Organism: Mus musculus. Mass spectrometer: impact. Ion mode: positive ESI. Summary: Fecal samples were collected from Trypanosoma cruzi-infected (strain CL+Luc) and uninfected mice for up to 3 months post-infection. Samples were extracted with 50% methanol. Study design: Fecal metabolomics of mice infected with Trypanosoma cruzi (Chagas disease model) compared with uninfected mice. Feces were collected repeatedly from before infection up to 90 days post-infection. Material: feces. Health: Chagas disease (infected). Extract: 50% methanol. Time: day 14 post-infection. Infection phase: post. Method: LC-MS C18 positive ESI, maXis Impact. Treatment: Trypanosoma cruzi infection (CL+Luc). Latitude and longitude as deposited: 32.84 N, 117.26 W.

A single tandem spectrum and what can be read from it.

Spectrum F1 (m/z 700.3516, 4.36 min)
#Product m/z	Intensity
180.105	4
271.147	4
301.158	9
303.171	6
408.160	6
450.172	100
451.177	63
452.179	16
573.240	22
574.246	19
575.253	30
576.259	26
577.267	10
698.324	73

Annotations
F1 (700.3516): Formula only (level 4): C38H43F2N7O4, [M+H]+.
Peak formulas, by exact mass: 180.105 C7H15FNO3+
